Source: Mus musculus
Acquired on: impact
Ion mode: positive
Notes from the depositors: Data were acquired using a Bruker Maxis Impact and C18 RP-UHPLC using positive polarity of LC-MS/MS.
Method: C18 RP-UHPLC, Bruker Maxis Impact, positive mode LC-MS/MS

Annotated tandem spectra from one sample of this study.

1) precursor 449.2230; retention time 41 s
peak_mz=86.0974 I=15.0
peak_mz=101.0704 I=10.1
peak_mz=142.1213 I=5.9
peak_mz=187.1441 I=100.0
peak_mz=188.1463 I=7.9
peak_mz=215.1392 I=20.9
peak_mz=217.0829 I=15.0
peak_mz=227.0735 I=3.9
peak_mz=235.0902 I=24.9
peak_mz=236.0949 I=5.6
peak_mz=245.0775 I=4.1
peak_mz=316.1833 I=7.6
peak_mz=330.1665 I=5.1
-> Ion C18H33N4O9+, likely [M+H]+ of C18H32N4O9; structure open.
Peak assignments: m/z 101.0704 C4H9N2O+; m/z 142.1213 C8H16NO+; m/z 187.1441 C9H19N2O2+; m/z 215.1392 C10H19N2O3+; m/z 217.0829 C11H11N3O2+•; m/z 235.0902 C8H15N2O6+; m/z 316.1833 C14H26N3O5+ (C4H7NO4 lost)
Possible structures for C18H32N4O9 [M+H]+ (probability): CC(C)CC(NC(=O)C(N)C(C)O)C(=O)NC(C(=O)NC(CC(=O)O)C(=O)O)C(C)O (in silico): 0.11; CCC(C)C(NC(=O)C(N)C(C)O)C(=O)NC(C(=O)NC(CC(=O)O)C(=O)O)C(C)O (in silico): 0.07; none of these: 0.82

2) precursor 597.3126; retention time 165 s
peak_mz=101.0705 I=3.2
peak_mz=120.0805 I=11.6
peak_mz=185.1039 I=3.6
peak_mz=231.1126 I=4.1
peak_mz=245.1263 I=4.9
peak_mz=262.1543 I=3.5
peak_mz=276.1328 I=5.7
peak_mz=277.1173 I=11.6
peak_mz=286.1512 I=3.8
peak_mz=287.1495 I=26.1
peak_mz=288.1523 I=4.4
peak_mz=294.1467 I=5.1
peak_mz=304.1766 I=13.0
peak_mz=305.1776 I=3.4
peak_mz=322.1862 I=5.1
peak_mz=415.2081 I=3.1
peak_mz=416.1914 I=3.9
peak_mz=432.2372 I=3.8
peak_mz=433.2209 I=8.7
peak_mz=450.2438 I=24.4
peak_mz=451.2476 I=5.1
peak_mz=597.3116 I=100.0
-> Ion C29H41N8O6+, likely [M+H]+ of C29H40N8O6; structure open.
Peak assignments: m/z 101.0705 C4H9N2O+; m/z 120.0805 C8H10N+; m/z 231.1126 C13H15N2O2+; m/z 262.1543 C14H20N3O2+; m/z 276.1328 C14H18N3O3+; m/z 322.1862 C15H24N5O3+; m/z 416.1914 C20H26N5O5+ (C9H15N3O lost); m/z 433.2209 C25H29N4O3+ (C4H12N4O3 lost); m/z 450.2438 C20H32N7O5+ (C9H9NO lost); m/z 597.3116 C29H41N8O6+ (precursor)
Possible structures for C29H40N8O6 [M+H]+ (probability): N=C(N)NCCCC(NC(=O)C(N)Cc1ccccc1)C(=O)NC(CCC(N)=O)C(=O)NC(Cc1ccccc1)C(=O)O (in silico): 0.23; none of these: 0.77

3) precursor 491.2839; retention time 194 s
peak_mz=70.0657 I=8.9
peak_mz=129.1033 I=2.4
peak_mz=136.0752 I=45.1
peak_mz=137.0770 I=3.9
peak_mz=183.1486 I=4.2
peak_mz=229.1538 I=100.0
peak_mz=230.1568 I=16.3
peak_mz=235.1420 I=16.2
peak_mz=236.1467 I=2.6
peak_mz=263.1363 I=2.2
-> Ion formula C25H39N4O6+; adduct and structure open.
Peak assignments: m/z 70.0657 C4H8N+; m/z 136.0752 C8H10NO+; m/z 183.1486 C10H19N2O+; m/z 229.1538 C11H21N2O3+; m/z 235.1420 C13H19N2O2+

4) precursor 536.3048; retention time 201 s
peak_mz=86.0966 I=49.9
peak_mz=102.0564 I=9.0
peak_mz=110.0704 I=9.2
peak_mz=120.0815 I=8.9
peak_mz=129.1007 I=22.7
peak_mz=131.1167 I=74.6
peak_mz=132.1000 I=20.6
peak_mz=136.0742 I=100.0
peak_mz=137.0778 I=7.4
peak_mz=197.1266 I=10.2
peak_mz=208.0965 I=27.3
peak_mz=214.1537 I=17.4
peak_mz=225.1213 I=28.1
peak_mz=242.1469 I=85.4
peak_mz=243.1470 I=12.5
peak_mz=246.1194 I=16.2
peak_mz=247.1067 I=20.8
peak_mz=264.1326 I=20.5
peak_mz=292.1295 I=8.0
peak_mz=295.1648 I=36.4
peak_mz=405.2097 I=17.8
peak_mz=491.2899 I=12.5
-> Ion C26H42N5O7+, likely [M+H]+ of C26H41N5O7; structure open.
Peak assignments: m/z 86.0966 C5H12N+; m/z 110.0704 C5H8N3+; m/z 129.1007 C6H13N2O+; m/z 131.1167 C6H15N2O+; m/z 136.0742 C8H10NO+; m/z 197.1266 C10H17N2O2+; m/z 208.0965 C11H14NO3+; m/z 214.1537 C10H20N3O2+; m/z 225.1213 C11H17N2O3+; m/z 242.1469 C11H20N3O3+; m/z 243.1470 C15H19N2O+; m/z 246.1194 C8H16N5O4+; m/z 247.1067 C13H15N2O3+; m/z 264.1326 C13H18N3O3+; m/z 295.1648 C15H23N2O4+; m/z 405.2097 C20H29N4O5+ (C6H13NO2 lost)

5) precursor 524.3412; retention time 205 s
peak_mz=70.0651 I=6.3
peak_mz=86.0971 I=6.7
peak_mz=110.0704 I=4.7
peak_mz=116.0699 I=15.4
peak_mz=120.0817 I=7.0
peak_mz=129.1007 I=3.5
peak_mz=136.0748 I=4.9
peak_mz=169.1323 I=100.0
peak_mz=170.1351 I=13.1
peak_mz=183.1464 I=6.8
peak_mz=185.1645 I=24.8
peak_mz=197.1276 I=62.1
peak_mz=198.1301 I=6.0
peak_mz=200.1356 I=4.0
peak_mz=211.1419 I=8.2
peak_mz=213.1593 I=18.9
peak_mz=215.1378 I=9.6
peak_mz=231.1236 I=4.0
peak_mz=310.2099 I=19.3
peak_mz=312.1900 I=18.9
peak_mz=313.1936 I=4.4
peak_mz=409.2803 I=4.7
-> Ion C26H46N5O6+, likely [M+H]+ of C26H45N5O6; structure open.
Peak assignments: m/z 70.0651 C4H8N+; m/z 86.0971 C5H12N+; m/z 110.0704 C5H8N3+; m/z 116.0699 C5H10NO2+; m/z 136.0748 C8H10NO+; m/z 169.1323 C9H17N2O+; m/z 185.1645 C10H21N2O+; m/z 197.1276 C10H17N2O2+; m/z 211.1419 C11H19N2O2+; m/z 213.1593 C11H21N2O2+; m/z 215.1378 C10H19N2O3+; m/z 310.2099 C16H28N3O3+; m/z 312.1900 C15H26N3O4+; m/z 409.2803 C21H37N4O4+ (C5H9NO2 lost)
Possible structures for C26H45N5O6 [M+H]+ (probability): CC(C)CC(NC(=O)C(N)C(C)C)C(=O)N1CCCC1C(=O)NC(C(=O)N1CCCC1C(=O)O)C(C)C: 0.45; CCC(C)C(NC(=O)C(N)C(C)C)C(=O)N1CCCC1C(=O)NC(C(=O)N1CCCC1C(=O)O)C(C)C (in silico): 0.05; none of these: 0.50

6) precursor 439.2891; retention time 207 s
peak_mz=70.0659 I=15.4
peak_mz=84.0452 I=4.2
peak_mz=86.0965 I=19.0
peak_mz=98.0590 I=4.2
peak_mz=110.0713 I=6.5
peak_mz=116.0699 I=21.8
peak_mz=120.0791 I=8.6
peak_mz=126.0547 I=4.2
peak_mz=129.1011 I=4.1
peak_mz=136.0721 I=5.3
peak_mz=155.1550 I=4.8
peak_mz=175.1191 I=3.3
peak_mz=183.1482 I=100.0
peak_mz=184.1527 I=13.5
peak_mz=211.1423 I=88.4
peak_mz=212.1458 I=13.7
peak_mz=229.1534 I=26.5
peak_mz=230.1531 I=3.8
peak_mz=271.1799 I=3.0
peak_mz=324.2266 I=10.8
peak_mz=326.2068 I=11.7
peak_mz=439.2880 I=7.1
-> Ion C22H39N4O5+, likely [M+H]+ of C22H38N4O5; structure open. Class: Polypeptides.
Peak assignments: m/z 70.0659 C4H8N+; m/z 84.0452 C4H6NO+; m/z 86.0965 C5H12N+; m/z 98.0590 C5H8NO+; m/z 110.0713 C5H8N3+; m/z 116.0699 C5H10NO2+; m/z 120.0791 C8H10N+; m/z 126.0547 C6H8NO2+; m/z 129.1011 C6H13N2O+; m/z 183.1482 C10H19N2O+; m/z 211.1423 C11H19N2O2+; m/z 229.1534 C11H21N2O3+; m/z 324.2266 C17H30N3O3+ (C5H9NO2 lost); m/z 326.2068 C16H28N3O4+ (C6H11NO lost); m/z 439.2880 C22H39N4O5+ (precursor)
Possible structures for C22H38N4O5 [M+H]+ (probability): CCC(C)C(N)C(=O)N1CCCC1C(=O)NC(CC(C)C)C(=O)N1CCCC1C(=O)O (in silico): 0.07; CC(C)CC(N)C(=O)N1CCCC1C(=O)NC(CC(C)C)C(=O)N1CCCC1C(=O)O (in silico): 0.06; CCC(C)C(NC(=O)C1CCCN1C(=O)C(N)CC(C)C)C(=O)N1CCCC1C(=O)O (in silico): 0.04; none of these: 0.83

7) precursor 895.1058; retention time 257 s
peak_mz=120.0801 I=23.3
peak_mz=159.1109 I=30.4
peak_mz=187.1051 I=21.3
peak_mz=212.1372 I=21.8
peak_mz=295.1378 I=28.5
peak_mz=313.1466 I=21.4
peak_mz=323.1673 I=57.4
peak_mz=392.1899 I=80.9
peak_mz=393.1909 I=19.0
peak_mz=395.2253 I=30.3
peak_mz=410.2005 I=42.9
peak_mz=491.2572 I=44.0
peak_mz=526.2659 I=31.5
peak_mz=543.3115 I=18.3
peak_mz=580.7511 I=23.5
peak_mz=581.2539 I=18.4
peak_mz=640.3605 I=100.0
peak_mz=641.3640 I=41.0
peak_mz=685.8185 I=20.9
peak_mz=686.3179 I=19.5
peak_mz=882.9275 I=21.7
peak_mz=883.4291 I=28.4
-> Unknown.

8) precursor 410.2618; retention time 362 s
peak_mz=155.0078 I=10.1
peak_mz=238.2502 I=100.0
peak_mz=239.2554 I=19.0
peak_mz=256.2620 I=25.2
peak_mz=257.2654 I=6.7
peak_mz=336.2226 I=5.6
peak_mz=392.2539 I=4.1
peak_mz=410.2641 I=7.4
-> [M+H]+ of LPE O-14:1, C19H40NO6P.
Peak assignments: m/z 238.2502 C16H32N+ (C3H9O6P lost); m/z 256.2620 C16H34NO+ (C3H7O5P lost); m/z 392.2539 C19H39NO5P+ (H2O lost); m/z 410.2641 C19H41NO6P+ (precursor)

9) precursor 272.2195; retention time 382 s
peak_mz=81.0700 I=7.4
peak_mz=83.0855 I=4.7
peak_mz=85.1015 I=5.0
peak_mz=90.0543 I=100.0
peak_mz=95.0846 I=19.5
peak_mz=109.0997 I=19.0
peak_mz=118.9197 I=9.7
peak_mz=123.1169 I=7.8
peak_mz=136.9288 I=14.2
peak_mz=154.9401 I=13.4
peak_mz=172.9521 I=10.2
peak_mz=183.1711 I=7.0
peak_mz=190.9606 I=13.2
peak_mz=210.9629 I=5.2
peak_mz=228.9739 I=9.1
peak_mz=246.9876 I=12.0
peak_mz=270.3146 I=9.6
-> Ion C15H30NO3+, likely [M+H]+ of C15H29NO3; structure open.
Peak assignments: m/z 81.0700 C6H9+ (C9H21NO3 lost); m/z 83.0855 C6H11+ (C9H19NO3 lost); m/z 85.1015 C6H13+ (C9H17NO3 lost); m/z 90.0543 C3H8NO2+ (C12H22O lost); m/z 95.0846 C7H11+ (C8H19NO3 lost); m/z 109.0997 C8H13+ (C7H17NO3 lost); m/z 123.1169 C9H15+ (C6H15NO3 lost)
Possible structures for C15H29NO3 [M+H]+ (probability): 2-(dodecanoylamino)propanoic acid, CCCCCCCCCCCC(=O)NC(C)C(=O)O: 0.12; N-Dodecanoyl-N-methylglycine, CCCCCCCCCCCC(=O)N(C)CC(=O)O: 0.04; none of these: 0.84

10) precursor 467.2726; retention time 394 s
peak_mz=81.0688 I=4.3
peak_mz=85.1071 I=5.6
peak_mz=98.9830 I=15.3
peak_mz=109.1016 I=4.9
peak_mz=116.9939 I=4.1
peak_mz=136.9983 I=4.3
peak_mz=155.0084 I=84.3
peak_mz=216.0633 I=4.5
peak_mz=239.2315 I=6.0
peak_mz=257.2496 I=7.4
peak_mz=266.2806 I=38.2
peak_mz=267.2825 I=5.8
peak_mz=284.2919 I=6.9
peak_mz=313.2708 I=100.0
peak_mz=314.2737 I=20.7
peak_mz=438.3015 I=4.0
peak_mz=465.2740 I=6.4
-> Ion formula C22H44O8P+; adduct and structure open.
Peak assignments: m/z 81.0688 C6H9+; m/z 98.9830 H4O4P+; m/z 109.1016 C8H13+; m/z 136.9983 C3H6O4P+; m/z 155.0084 C3H8O5P+; m/z 313.2708 C19H37O3+ (C3H7O5P lost)
